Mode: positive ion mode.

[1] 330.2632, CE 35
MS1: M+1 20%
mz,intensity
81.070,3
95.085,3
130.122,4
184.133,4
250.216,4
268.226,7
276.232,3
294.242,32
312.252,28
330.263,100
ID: Likely formula C18H35NO4 ([M+H]+, ion C18H36NO4+). Retention 3.4 min.
Fragment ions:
  81.070 C6H9+
  95.085 C7H11+
  130.122 C7H16NO+
  184.133 C10H18NO2+
  250.216 C16H28NO+
  268.226 C16H30NO2+
  276.232 C18H30NO+
  294.242 C18H32NO2+
  312.252 C18H34NO3+
  330.263 C18H36NO4+ precursor

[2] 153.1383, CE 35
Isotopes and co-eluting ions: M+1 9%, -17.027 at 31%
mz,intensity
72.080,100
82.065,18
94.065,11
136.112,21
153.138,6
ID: Composition C9H17N2+; not identified further. Retention 3.5 min.
Fragment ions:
  72.080 C4H10N+
  82.065 C5H8N+
  94.065 C6H8N+
  136.112 C9H14N+
  153.138 C9H17N2+ precursor

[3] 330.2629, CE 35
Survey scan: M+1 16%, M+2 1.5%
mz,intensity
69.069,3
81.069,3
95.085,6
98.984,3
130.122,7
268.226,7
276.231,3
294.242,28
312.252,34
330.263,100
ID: Likely formula C18H35NO4 ([M+H]+, ion C18H36NO4+). Retention 3.5 min.
Fragment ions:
  69.069 C5H9+
  81.069 C6H9+
  95.085 C7H11+
  130.122 C7H16NO+
  268.226 C16H30NO2+
  276.231 C18H30NO+
  294.242 C18H32NO2+
  312.252 C18H34NO3+
  330.263 C18H36NO4+ precursor

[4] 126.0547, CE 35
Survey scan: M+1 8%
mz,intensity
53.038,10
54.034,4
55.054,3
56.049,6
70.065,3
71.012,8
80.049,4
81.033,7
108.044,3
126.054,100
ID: Composition C6H8NO2+; not identified further. Retention 3.6 min.
Fragment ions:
  53.038 C4H5+
  54.034 C3H4N+
  55.054 C4H7+
  56.049 C3H6N+
  70.065 C4H8N+
  71.012 C3H3O2+
  80.049 C5H6N+
  81.033 C5H5O+
  108.044 C6H6NO+
  126.054 C6H8NO2+ precursor

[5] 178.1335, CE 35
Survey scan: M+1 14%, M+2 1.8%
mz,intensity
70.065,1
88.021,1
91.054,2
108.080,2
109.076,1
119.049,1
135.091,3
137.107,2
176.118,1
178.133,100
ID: Composition C10H16N3+; not identified further. Retention 3.3 min.
Fragment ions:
  70.065 C4H8N+
  91.054 C7H7+
  108.080 C7H10N+
  109.076 C6H9N2+
  135.091 C8H11N2+
  137.107 C8H13N2+
  178.133 C10H16N3+ precursor

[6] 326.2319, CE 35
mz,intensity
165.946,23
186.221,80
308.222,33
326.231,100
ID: Composition C18H32NO4+; not identified further. Retention 3.4 min.
Fragment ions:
  186.221 C12H28N+
  326.231 C18H32NO4+ precursor

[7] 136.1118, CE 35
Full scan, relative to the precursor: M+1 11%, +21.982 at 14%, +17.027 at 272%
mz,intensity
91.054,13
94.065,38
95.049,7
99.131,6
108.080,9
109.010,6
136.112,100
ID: Composition C9H14N+; not identified further. Retention 3.4 min.
Fragment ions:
  91.054 C7H7+
  94.065 C6H8N+
  108.080 C7H10N+
  136.112 C9H14N+ precursor

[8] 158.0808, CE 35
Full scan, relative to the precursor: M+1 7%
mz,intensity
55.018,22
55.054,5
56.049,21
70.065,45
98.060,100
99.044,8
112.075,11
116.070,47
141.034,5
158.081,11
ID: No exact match. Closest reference: 1-Acetylpiperidine-4-carboxylic acid, CC(=O)N1CCC(C(=O)O)CC1 ([M+H]+ 172.0968), shifted by -14.0157 (-CH2). Likely C7H11NO3, observed as [M+H]+. Suggests one CH2 fewer (demethylated form or lower homolog). Treat the relationship as a lead only. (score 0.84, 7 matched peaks). Retention 3.4 min.
Fragment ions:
  55.018 C3H3O+
  55.054 C4H7+
  56.049 C3H6N+
  70.065 C4H8N+
  98.060 C5H8NO+
  112.075 C6H10NO+
  116.070 C5H10NO2+
  158.081 C7H12NO3+ precursor

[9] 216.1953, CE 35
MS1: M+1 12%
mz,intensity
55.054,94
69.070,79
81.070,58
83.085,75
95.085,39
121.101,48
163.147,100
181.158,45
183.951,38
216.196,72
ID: Composition C12H26NO2+; not identified further. Retention 3.4 min.
Fragment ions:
  55.054 C4H7+
  69.070 C5H9+
  81.070 C6H9+
  83.085 C6H11+
  95.085 C7H11+
  121.101 C9H13+
  163.147 C12H19+
  181.158 C12H21O+
  216.196 C12H26NO2+ precursor

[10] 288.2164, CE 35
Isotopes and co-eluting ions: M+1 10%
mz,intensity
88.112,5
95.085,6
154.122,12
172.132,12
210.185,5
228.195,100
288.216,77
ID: Composition C15H30NO4+; not identified further. Likely class: Fatty Acyls. Retention 3.5 min.
Fragment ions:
  88.112 C5H14N+
  95.085 C7H11+
  154.122 C9H16NO+
  172.132 C9H18NO2+
  210.185 C13H24NO+
  228.195 C13H26NO2+
  288.216 C15H30NO4+ precursor

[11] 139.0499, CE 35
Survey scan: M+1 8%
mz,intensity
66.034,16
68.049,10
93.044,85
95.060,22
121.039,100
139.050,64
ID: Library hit: Urocanic acid; C6H6N2O2; [M+H]+; O=C(O)C=Cc1cnc[nH]1. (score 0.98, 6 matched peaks). Retention 3.4 min.
Fragment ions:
  66.034 C4H4N+
  68.049 C4H6N+
  93.044 C5H5N2+
  95.060 C5H7N2+
  121.039 C6H5N2O+
  139.050 C6H7N2O2+ precursor

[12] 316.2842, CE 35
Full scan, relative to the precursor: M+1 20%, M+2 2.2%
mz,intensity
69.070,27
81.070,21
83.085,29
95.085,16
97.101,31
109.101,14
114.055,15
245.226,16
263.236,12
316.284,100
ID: Composition C18H38NO3+; not identified further. Retention 3.3 min.
Fragment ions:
  69.070 C5H9+
  81.070 C6H9+
  83.085 C6H11+
  95.085 C7H11+
  97.101 C7H13+
  109.101 C8H13+
  245.226 C18H29+
  263.236 C18H31O+
  316.284 C18H38NO3+ precursor

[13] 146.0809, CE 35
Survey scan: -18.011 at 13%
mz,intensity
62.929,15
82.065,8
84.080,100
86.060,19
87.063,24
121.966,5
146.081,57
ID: Likely formula C6H11NO3 ([M+H]+, ion C6H12NO3+). Retention 3.4 min.
Ranked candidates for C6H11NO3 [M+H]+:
  4-acetamidobutanoate, CC(=O)NCCCC(=O)O, p=0.36
  not listed, p=0.64
Fragment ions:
  82.065 C5H8N+
  84.080 C5H10N+
  86.060 C4H8NO+
  146.081 C6H12NO3+ precursor

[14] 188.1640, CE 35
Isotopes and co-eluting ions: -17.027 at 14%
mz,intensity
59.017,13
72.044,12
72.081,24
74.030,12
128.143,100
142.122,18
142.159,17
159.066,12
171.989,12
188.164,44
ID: Likely formula C10H21NO2 ([M+H]+, ion C10H22NO2+). Retention 3.6 min.
Fragment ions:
  72.044 C3H6NO+
  72.081 C4H10N+
  128.143 C8H18N+
  142.122 C8H16NO+
  142.159 C9H20N+
  188.164 C10H22NO2+ precursor

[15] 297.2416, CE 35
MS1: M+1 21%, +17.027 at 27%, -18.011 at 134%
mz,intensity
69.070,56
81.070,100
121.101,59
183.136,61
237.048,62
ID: Composition C18H33O3+; not identified further. Retention 3.6 min.
Fragment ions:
  69.070 C5H9+
  81.070 C6H9+
  121.101 C9H13+
  183.136 C11H19O2+

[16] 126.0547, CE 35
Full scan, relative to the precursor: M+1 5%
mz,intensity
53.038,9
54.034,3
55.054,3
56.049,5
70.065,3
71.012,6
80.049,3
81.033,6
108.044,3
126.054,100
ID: Composition C6H8NO2+; not identified further. Retention 3.4 min.
Fragment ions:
  53.038 C4H5+
  54.034 C3H4N+
  55.054 C4H7+
  56.049 C3H6N+
  70.065 C4H8N+
  71.012 C3H3O2+
  80.049 C5H6N+
  81.033 C5H5O+
  108.044 C6H6NO+
  126.054 C6H8NO2+ precursor

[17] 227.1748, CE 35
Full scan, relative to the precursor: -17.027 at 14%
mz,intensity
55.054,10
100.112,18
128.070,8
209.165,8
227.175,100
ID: Composition C12H23N2O2+; not identified further. Retention 3.5 min.
Fragment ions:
  55.054 C4H7+
  100.112 C6H14N+
  128.070 C6H10NO2+
  209.165 C12H21N2O+
  227.175 C12H23N2O2+ precursor

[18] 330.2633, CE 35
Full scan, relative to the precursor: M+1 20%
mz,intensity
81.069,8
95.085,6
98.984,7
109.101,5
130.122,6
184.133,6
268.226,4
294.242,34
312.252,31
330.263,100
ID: Likely formula C18H35NO4 ([M+H]+, ion C18H36NO4+). Retention 3.5 min.
Fragment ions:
  81.069 C6H9+
  95.085 C7H11+
  109.101 C8H13+
  130.122 C7H16NO+
  184.133 C10H18NO2+
  268.226 C16H30NO2+
  294.242 C18H32NO2+
  312.252 C18H34NO3+
  330.263 C18H36NO4+ precursor

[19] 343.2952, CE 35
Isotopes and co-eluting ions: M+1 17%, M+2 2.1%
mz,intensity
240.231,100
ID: [M]+, C19H39N2O3, O=C(CCCCCCCCCCC)NCCC[N+](C)(C)CC(=O)O, Lauramidopropyl betaine [level 2] Chain, branch and double-bond positions are not determined. Retention 3.4 min.
Fragment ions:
  240.231 C15H30NO+

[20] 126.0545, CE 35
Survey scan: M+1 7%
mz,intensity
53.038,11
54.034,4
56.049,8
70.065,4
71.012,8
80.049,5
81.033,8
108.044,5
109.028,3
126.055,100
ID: Composition C6H8NO2+; not identified further. Retention 3.5 min.
Fragment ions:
  53.038 C4H5+
  54.034 C3H4N+
  56.049 C3H6N+
  70.065 C4H8N+
  71.012 C3H3O2+
  80.049 C5H6N+
  81.033 C5H5O+
  108.044 C6H6NO+
  109.028 C6H5O2+
  126.055 C6H8NO2+ precursor

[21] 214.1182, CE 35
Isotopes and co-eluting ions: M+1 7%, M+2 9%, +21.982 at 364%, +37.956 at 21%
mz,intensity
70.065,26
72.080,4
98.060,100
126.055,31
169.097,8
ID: Likely formula C9H15N3O3 ([M+H]+, ion C9H16N3O3+). Likely class: Carboxylic acids and derivatives. Retention 3.3 min.
Ranked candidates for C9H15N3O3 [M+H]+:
  CC(NC(=O)C1CCCN1C=O)C(N)=O (in silico), p=0.13
  2-[[2-(2-oxopyrrolidin-1-yl)acetyl]amino]propanamide, CC(NC(=O)CN1CCCC1=O)C(N)=O, p=0.08
  not listed, p=0.79
Fragment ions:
  70.065 C4H8N+
  72.080 C4H10N+
  98.060 C5H8NO+
  126.055 C6H8NO2+
  169.097 C8H13N2O2+

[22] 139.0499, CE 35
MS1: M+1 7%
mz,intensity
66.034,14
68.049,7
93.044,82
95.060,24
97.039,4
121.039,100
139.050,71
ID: Putatively Urocanic acid (C6H6N2O2, [M+H]+): O=C(O)C=Cc1cnc[nH]1. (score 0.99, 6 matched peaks). Retention 3.6 min.
Fragment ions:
  66.034 C4H4N+
  68.049 C4H6N+
  93.044 C5H5N2+
  95.060 C5H7N2+
  97.039 C4H5N2O+
  121.039 C6H5N2O+
  139.050 C6H7N2O2+ precursor

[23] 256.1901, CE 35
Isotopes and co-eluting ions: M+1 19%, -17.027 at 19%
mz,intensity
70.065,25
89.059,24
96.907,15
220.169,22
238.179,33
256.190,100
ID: Composition C14H26NO3+; not identified further. Retention 3.4 min.
Fragment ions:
  70.065 C4H8N+
  220.169 C14H22NO+
  238.179 C14H24NO2+
  256.190 C14H26NO3+ precursor

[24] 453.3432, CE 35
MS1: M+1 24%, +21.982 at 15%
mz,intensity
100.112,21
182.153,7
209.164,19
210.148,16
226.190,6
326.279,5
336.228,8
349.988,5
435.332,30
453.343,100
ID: Composition C24H45N4O4+; not identified further. Retention 3.5 min.
Fragment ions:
  100.112 C6H14N+
  182.153 C11H20NO+
  209.164 C12H21N2O+
  210.148 C12H20NO2+
  226.190 C12H24N3O+
  326.279 C18H36N3O2+
  336.228 C18H30N3O3+
  435.332 C24H43N4O3+
  453.343 C24H45N4O4+ precursor

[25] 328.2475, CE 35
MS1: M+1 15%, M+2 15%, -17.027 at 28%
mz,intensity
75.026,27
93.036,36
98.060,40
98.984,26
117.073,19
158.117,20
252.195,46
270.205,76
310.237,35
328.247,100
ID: Composition C18H34NO4+; not identified further. Retention 3.5 min.
Fragment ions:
  98.060 C5H8NO+
  158.117 C8H16NO2+
  252.195 C15H26NO2+
  270.205 C15H28NO3+
  310.237 C18H32NO3+
  328.247 C18H34NO4+ precursor

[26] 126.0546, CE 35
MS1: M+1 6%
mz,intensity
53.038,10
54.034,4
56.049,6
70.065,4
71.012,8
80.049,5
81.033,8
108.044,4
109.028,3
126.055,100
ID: Composition C6H8NO2+; not identified further. Retention 3.5 min.
Fragment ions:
  53.038 C4H5+
  54.034 C3H4N+
  56.049 C3H6N+
  70.065 C4H8N+
  71.012 C3H3O2+
  80.049 C5H6N+
  81.033 C5H5O+
  108.044 C6H6NO+
  109.028 C6H5O2+
  126.055 C6H8NO2+ precursor

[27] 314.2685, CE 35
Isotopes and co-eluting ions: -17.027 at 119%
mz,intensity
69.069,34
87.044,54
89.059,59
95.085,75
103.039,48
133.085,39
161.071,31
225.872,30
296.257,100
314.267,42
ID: Composition C18H36NO3+; not identified further. Retention 3.4 min.
Fragment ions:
  69.069 C5H9+
  87.044 C4H7O2+
  95.085 C7H11+
  103.039 C4H7O3+
  296.257 C18H34NO2+
  314.267 C18H36NO3+ precursor

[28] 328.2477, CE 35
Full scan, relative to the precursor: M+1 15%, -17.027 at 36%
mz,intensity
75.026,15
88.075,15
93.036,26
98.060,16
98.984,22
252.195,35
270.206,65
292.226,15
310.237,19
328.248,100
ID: Composition C18H34NO4+; not identified further. Retention 3.4 min.
Fragment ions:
  88.075 C4H10NO+
  98.060 C5H8NO+
  252.195 C15H26NO2+
  270.206 C15H28NO3+
  292.226 C18H30NO2+
  310.237 C18H32NO3+
  328.248 C18H34NO4+ precursor

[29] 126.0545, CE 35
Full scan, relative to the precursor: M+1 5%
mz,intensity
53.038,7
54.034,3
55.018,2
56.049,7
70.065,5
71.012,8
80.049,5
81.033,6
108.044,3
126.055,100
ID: Composition C6H8NO2+; not identified further. Retention 3.4 min.
Fragment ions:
  53.038 C4H5+
  54.034 C3H4N+
  55.018 C3H3O+
  56.049 C3H6N+
  70.065 C4H8N+
  71.012 C3H3O2+
  80.049 C5H6N+
  81.033 C5H5O+
  108.044 C6H6NO+
  126.055 C6H8NO2+ precursor

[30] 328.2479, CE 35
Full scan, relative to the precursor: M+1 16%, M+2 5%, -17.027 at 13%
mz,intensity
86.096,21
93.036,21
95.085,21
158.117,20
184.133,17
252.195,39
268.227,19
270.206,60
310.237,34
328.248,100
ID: Composition C18H34NO4+; not identified further. Retention 3.3 min.
Fragment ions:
  86.096 C5H12N+
  95.085 C7H11+
  158.117 C8H16NO2+
  184.133 C10H18NO2+
  252.195 C15H26NO2+
  268.227 C16H30NO2+
  270.206 C15H28NO3+
  310.237 C18H32NO3+
  328.248 C18H34NO4+ precursor

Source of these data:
Species: Homo sapiens
Acquired on: Obitrap ID-X Tribrid
This injection: time: 872 days post-mortem; method: HILIC, positive ESI, metabolomics; material: tibial bone; decomposition stage: Skeletonised; clinical group: deceased body donor
Study: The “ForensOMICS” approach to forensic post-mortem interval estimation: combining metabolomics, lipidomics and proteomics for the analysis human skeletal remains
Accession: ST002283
